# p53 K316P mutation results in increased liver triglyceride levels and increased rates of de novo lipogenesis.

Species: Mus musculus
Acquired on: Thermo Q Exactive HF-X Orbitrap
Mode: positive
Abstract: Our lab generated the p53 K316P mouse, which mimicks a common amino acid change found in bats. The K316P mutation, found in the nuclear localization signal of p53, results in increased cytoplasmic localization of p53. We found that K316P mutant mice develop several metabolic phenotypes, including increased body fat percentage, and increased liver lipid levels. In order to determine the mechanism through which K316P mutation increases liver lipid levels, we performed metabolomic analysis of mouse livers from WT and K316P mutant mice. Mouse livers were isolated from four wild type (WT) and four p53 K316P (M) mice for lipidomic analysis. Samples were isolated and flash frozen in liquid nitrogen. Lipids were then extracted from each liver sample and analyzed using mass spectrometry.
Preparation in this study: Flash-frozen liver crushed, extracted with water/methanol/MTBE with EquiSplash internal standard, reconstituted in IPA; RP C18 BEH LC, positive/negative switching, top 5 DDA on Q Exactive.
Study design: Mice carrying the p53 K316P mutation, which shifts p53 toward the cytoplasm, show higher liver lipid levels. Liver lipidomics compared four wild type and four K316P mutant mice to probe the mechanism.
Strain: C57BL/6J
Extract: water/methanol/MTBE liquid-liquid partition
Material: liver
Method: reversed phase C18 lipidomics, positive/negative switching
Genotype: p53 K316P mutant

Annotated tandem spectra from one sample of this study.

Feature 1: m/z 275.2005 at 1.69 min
57.071	99 C4H9+
67.055	49 C5H7+
81.070	58 C6H9+
93.070	45 C7H9+
95.086	50 C7H11+
107.050	59 C7H7O+
119.086	46 C9H11+
127.112	44 C8H15O+
131.086	64 C10H11+
133.101	41 C10H13+
145.101	62 C11H13+
147.117	36 C11H15+
149.096	96 C10H13O+
163.112	55 C11H15O+
175.016	41
177.127	98 C12H17O+
179.143	113 C12H19O+
229.196	55 C17H25+
231.174	58
247.206	210 C17H27O+
257.190	85 C18H25O+
275.201	1000 C18H27O2+ precursor
Assignment: Composition C18H27O2+; not identified further.

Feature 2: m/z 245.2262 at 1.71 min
57.071	29 C4H9+
67.055	32 C5H7+
69.071	30 C5H9+
81.070	67 C6H9+
91.055	45 C7H7+
93.070	59 C7H9+
95.086	73 C7H11+
105.070	54 C8H9+
107.086	46 C8H11+
109.101	48 C8H13+
119.086	97 C9H11+
121.101	81 C9H13+
133.101	179 C10H13+
135.117	42 C10H15+
147.117	146 C11H15+
149.133	51 C11H17+
161.133	158 C12H17+
163.148	71 C12H19+
175.148	95 C13H19+
189.164	57 C14H21+
203.179	29 C15H23+
245.227	1000 C18H29+ precursor
Assignment: Composition C18H29+; not identified further.

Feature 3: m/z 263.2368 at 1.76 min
57.071	67 C4H9+
67.055	194 C5H7+
69.071	59 C5H9+
81.070	342 C6H9+
83.086	57 C6H11+
93.070	79 C7H9+
95.086	400 C7H11+
107.086	79 C8H11+
109.101	268 C8H13+
119.085	56 C9H11+
121.101	103 C9H13+
123.117	163 C9H15+
133.101	89 C10H13+
135.117	81 C10H15+
137.132	77 C10H17+
147.117	83 C11H15+
149.132	69 C11H17+
161.132	80 C12H17+
163.148	59 C12H19+
175.148	57 C13H19+
245.226	261 C18H29+
263.237	1000 C18H31O+ precursor
Assignment: Composition C18H31O+; not identified further.

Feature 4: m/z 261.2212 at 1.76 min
67.055	77 C5H7+
79.055	74 C6H7+
81.070	112 C6H9+
93.070	153 C7H9+
95.086	102 C7H11+
107.086	140 C8H11+
109.101	52 C8H13+
119.086	48 C9H11+
121.101	188 C9H13+
131.086	51 C10H11+
133.101	50 C10H13+
135.117	158 C10H15+
145.101	60 C11H13+
147.117	63 C11H15+
149.132	121 C11H17+
159.117	43 C12H15+
161.133	60 C12H17+
163.148	84 C12H19+
173.132	55 C13H17+
187.148	41 C14H19+
243.211	184 C18H27+
261.221	1000 C18H29O+ precursor
Assignment: Composition C18H29O+; not identified further. Likely class: Fatty Acyls.

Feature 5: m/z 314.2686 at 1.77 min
57.071	460 C4H9+
67.055	278 C5H7+
71.086	421 C5H11+
81.070	578 C6H9+
83.050	211 C5H7O+
85.102	261 C6H13+
95.086	455 C7H11+
107.086	233 C8H11+
109.101	171 C8H13+
121.101	283 C9H13+
123.117	249 C9H15+
125.097	168 C8H13O+
137.133	230 C10H17+
139.112	183 C9H15O+
141.127	379 C9H17O+
155.143	631 C10H19O+
158.118	247 C8H16NO2+
243.209	167
251.236	325
261.221	569 C18H29O+
279.232	1000 C18H31O2+
296.257	178
Assignment: Composition C18H36NO3+; not identified further.

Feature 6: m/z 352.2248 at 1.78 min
57.070	593 C4H9+
81.071	752 C6H9+
95.086	1000 C7H11+
109.102	462 C8H13+
117.148	484
130.167	636
334.235	579
335.294	669
Assignment: Composition C18H35KNO3+; not identified further. Another ion of the same compound would help confirm this.

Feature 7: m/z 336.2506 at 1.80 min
166.084	5 C7H13NNaO2+
180.100	58 C8H15NNaO2+
194.115	27 C9H17NNaO2+
218.242	8
218.264	7
336.251	1000 C18H35NNaO3+ precursor
Assignment: Composition C18H35NNaO3+; not identified further. Another ion of the same compound would help confirm this.

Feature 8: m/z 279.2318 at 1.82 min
57.071	250 C4H9+
67.055	428 C5H7+
69.070	134 C5H9+
71.086	96 C5H11+
81.070	581 C6H9+
83.086	103 C6H11+
85.102	83 C6H13+
93.070	114 C7H9+
95.086	750 C7H11+
97.101	80 C7H13+
99.081	86 C6H11O+
107.086	119 C8H11+
109.101	517 C8H13+
113.096	119 C7H13O+
121.101	152 C9H13+
123.117	216 C9H15+
127.112	160 C8H15O+
135.117	179 C10H15+
137.133	100 C10H17+
149.133	78 C11H17+
261.221	150
279.232	1000 C18H31O2+ precursor
Assignment: Composition C18H31O2+; not identified further.

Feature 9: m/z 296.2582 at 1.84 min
57.071	489 C4H9+
67.055	240 C5H7+
69.071	82 C5H9+
81.070	366 C6H9+
85.102	109 C6H13+
95.086	465 C7H11+
99.081	85 C6H11O+
109.101	346 C8H13+
113.096	155 C7H13O+
119.086	91 C9H11+
121.101	162 C9H13+
123.117	188 C9H15+
127.112	599 C8H15O+
133.101	98 C10H13+
135.117	279 C10H15+
147.117	96 C11H15+
153.127	111 C10H17O+
169.122	193 C10H17O2+
251.237	91 C17H31O+
261.222	203 C18H29O+
279.232	1000 C18H31O2+
296.258	180 C18H34NO2+ precursor
Assignment: Composition C18H34NO2+; not identified further.

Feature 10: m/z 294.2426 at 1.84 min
67.055	197 C5H7+
69.070	143 C5H9+
71.086	252 C5H11+
81.070	296 C6H9+
93.070	228 C7H9+
95.086	183 C7H11+
97.102	132 C7H13+
99.081	376 C6H11O+
107.086	262 C8H11+
109.101	189 C8H13+
121.101	213 C9H13+
125.097	150 C8H13O+
133.101	164 C10H13+
135.117	247 C10H15+
147.117	134 C11H15+
151.112	408 C10H15O+
161.132	210 C12H17+
170.118	362 C9H16NO2+
179.143	432 C12H19O+
259.205	175
277.216	1000 C18H29O2+
294.244	297 C18H32NO2+ precursor
Assignment: Composition C18H32NO2+; not identified further.

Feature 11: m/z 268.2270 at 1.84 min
57.071	475 C4H9+
67.055	353 C5H7+
69.071	412 C5H9+
71.086	426 C5H11+
81.070	610 C6H9+
83.086	319 C6H11+
95.086	624 C7H11+
97.102	318 C7H13+
107.086	412 C8H11+
109.101	601 C8H13+
121.101	905 C9H13+
123.117	356 C9H15+
125.096	423 C8H13O+
135.117	721 C10H15+
139.112	373 C9H15O+
141.127	378 C9H17O+
149.133	348 C11H17+
205.195	1000 C15H25+
212.120	313
233.190	489
251.201	777 C16H27O2+
268.230	448 C16H30NO2+ precursor
Assignment: Composition C16H30NO2+; not identified further.

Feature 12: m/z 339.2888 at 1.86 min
57.071	171 C4H9+
67.055	225 C5H7+
69.070	122 C5H9+
81.070	347 C6H9+
83.086	97 C6H11+
95.086	468 C7H11+
97.101	83 C7H13+
107.086	55 C8H11+
109.102	396 C8H13+
113.096	97 C7H13O+
121.101	112 C9H13+
123.117	187 C9H15+
125.097	59 C8H13O+
127.112	221 C8H15O+
135.117	108 C10H15+
137.132	72 C10H17+
149.133	79 C11H17+
169.123	226 C10H17O2+
243.211	65 C18H27+
251.237	82 C17H31O+
261.220	113
279.232	1000 C18H31O2+
Assignment: Likely formula C21H38O3 ([M+H]+, ion C21H39O3+).

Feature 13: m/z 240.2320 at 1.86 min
57.070	10 C4H9+
58.066	14 C3H8N+
71.086	6 C5H11+
83.086	7 C6H11+
85.101	6 C6H13+
95.086	11 C7H11+
109.102	9 C8H13+
183.175	30 C12H23O+
212.090	6
240.232	1000 C15H30NO+ precursor
Assignment: Composition C15H30NO+; not identified further.

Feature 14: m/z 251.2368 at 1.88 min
55.019	151 C3H3O+
55.055	105 C4H7+
57.071	216 C4H9+
67.055	152 C5H7+
69.071	240 C5H9+
81.070	272 C6H9+
83.086	115 C6H11+
93.070	101 C7H9+
95.086	294 C7H11+
97.102	123 C7H13+
107.086	91 C8H11+
109.101	228 C8H13+
111.081	97 C7H11O+
121.101	143 C9H13+
125.096	254 C8H13O+
127.112	132 C8H15O+
135.117	122 C10H15+
139.112	222 C9H15O+
149.132	90 C11H17+
155.143	216 C10H19O+
233.227	97 C17H29+
251.237	1000 C17H31O+ precursor
Assignment: Composition C17H31O+; not identified further.

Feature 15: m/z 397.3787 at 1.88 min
60.081	62 C3H10N+
60.966	152
67.055	63 C5H7+
73.072	58
85.029	400 C4H5O2+
86.032	70
100.112	243 C6H14N+
102.128	818 C6H16N+
119.086	1000 C9H11+
131.087	62
154.122	105 C9H16NO+
171.149	77
214.824	614
302.152	65
Assignment: Composition C24H49N2O2+; not identified further.

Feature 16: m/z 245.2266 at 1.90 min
57.071	29 C4H9+
67.055	36 C5H7+
69.071	26 C5H9+
81.071	65 C6H9+
91.055	39 C7H7+
93.070	45 C7H9+
95.086	73 C7H11+
105.070	53 C8H9+
107.086	47 C8H11+
109.102	37 C8H13+
119.086	95 C9H11+
121.102	88 C9H13+
123.117	25 C9H15+
133.101	170 C10H13+
135.117	50 C10H15+
147.117	142 C11H15+
149.133	56 C11H17+
161.133	160 C12H17+
163.148	83 C12H19+
175.148	101 C13H19+
189.164	53 C14H21+
245.227	1000 C18H29+ precursor
Assignment: Composition C18H29+; not identified further.

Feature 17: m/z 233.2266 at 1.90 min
67.055	140 C5H7+
69.071	51 C5H9+
79.055	56 C6H7+
81.070	182 C6H9+
83.086	49 C6H11+
93.070	124 C7H9+
95.086	196 C7H11+
97.102	28 C7H13+
107.086	138 C8H11+
109.101	94 C8H13+
121.102	404 C9H13+
123.117	50 C9H15+
135.117	441 C10H15+
137.133	55 C10H17+
149.133	221 C11H17+
151.148	58 C11H19+
163.148	98 C12H19+
177.164	60 C13H21+
191.180	32 C14H23+
215.180	38
215.774	28
233.227	1000 C17H29+ precursor
Assignment: Composition C17H29+; not identified further.

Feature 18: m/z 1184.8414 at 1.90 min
86.097	198 C5H12N+
100.113	632 C6H14N+
114.092	228 C6H12NO+
128.107	278 C7H14NO+
142.086	399 C7H12NO2+
156.102	649 C8H14NO2+
171.149	214 C9H19N2O+
194.117	212 C9H14N4O+•
199.145	592 C10H19N2O2+
210.149	385 C12H20NO2+
223.181	261 C13H23N2O+
224.165	1000 C13H22NO2+
251.176	439 C14H23N2O2+
298.213	482 C15H28N3O3+
322.215	630 C17H28N3O3+
323.234	334 C18H31N2O3+
397.282	254
425.313	554
435.305	178
449.312	163
548.384	164
675.480	294
Assignment: Composition C62H110N11O11+; not identified further.

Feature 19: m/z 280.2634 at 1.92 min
57.071	379 C4H9+
67.055	371 C5H7+
69.071	362 C5H9+
81.070	679 C6H9+
83.086	414 C6H11+
95.086	714 C7H11+
97.102	336 C7H13+
100.076	154 C5H10NO+
107.086	159 C8H11+
109.101	546 C8H13+
114.092	163 C6H12NO+
121.101	194 C9H13+
123.117	351 C9H15+
133.101	251 C10H13+
135.117	227 C10H15+
137.132	174 C10H17+
147.117	223 C11H15+
149.133	190 C11H17+
161.132	182
245.226	821 C18H29+
263.237	852 C18H31O+
280.264	1000 C18H34NO+ precursor
Assignment: Composition C18H34NO+; not identified further.

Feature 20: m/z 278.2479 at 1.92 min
57.071	145 C4H9+
67.055	366 C5H7+
69.070	125 C5H9+
81.070	578 C6H9+
93.070	235 C7H9+
95.086	585 C7H11+
107.086	232 C8H11+
109.102	397 C8H13+
121.101	301 C9H13+
123.117	271 C9H15+
135.117	268 C10H15+
137.132	156 C10H17+
147.117	129 C11H15+
149.132	237 C11H17+
161.133	128 C12H17+
163.148	249 C12H19+
173.133	165
177.164	176 C13H21+
233.225	129
243.211	412 C18H27+
261.222	876 C18H29O+
278.248	1000 C18H32NO+ precursor
Assignment: Composition C18H32NO+; not identified further.

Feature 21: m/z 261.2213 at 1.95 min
57.071	56 C4H9+
67.055	46 C5H7+
79.055	38 C6H7+
81.070	74 C6H9+
93.070	89 C7H9+
95.086	85 C7H11+
107.086	79 C8H11+
109.102	42 C8H13+
119.086	55 C9H11+
121.101	108 C9H13+
131.086	41 C10H11+
133.101	48 C10H13+
135.117	91 C10H15+
145.101	45 C11H13+
147.117	39 C11H15+
149.096	38 C10H13O+
149.133	51 C11H17+
159.117	40 C12H15+
161.132	37 C12H17+
173.132	37 C13H17+
243.211	124 C18H27+
261.221	1000 C18H29O+ precursor
Assignment: Composition C18H29O+; not identified further.

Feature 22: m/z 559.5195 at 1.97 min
67.055	198 C5H7+
81.070	245 C6H9+
89.060	190
92.977	153
95.086	406 C7H11+
97.102	343 C7H13+
109.101	186 C8H13+
123.117	191 C9H15+
133.101	337 C10H13+
149.133	181 C11H17+
218.224	338
218.245	280
245.226	409 C18H29+
263.237	259 C18H31O+
280.263	251
402.369	197
416.390	430 C28H50NO+
430.406	330 C29H52NO+
524.483	503 C36H62NO+
525.465	407
542.494	1000 C36H64NO2+
Assignment: Tentative composition C36H67N2O2+.

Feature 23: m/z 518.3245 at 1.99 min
86.097	69 C5H12N+
104.107	143 C5H14NO+
184.073	1000 C5H15NO4P+
214.883	57
238.106	38
500.316	20
518.325	23 C26H49NO7P+ precursor
Assignment: Fragments are those of a lysophosphatidylcholine. Mass fits LPC 18:3, C26H48NO7P, as [M+H]+.

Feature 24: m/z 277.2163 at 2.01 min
67.055	83 C5H7+
69.071	52 C5H9+
79.055	52 C6H7+
81.071	106 C6H9+
93.070	136 C7H9+
95.050	61 C6H7O+
95.086	78 C7H11+
105.070	44 C8H9+
107.086	107 C8H11+
109.102	64 C8H13+
119.086	59 C9H11+
121.102	77 C9H13+
133.102	53 C10H13+
135.117	91 C10H15+
147.117	64 C11H15+
149.133	82 C11H17+
151.112	71 C10H15O+
161.133	49 C12H17+
165.128	61 C11H17O+
179.143	40 C12H19O+
259.206	61 C18H27O+
277.217	1000 C18H29O2+ precursor
Assignment: Composition C18H29O2+; not identified further.

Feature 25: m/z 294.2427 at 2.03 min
67.055	200 C5H7+
69.070	186 C5H9+
81.070	260 C6H9+
83.086	140 C6H11+
93.070	189 C7H9+
95.086	227 C7H11+
107.086	250 C8H11+
109.101	183 C8H13+
121.101	135 C9H13+
125.097	134 C8H13O+
133.101	146 C10H13+
135.117	142 C10H15+
147.117	153 C11H15+
149.133	122 C11H17+
151.112	363 C10H15O+
153.091	120 C9H13O2+
161.132	208 C12H17+
170.118	440 C9H16NO2+
179.144	184 C12H19O+
259.205	163
277.216	1000 C18H29O2+
294.243	308 C18H32NO2+ precursor
Assignment: Composition C18H32NO2+; not identified further.
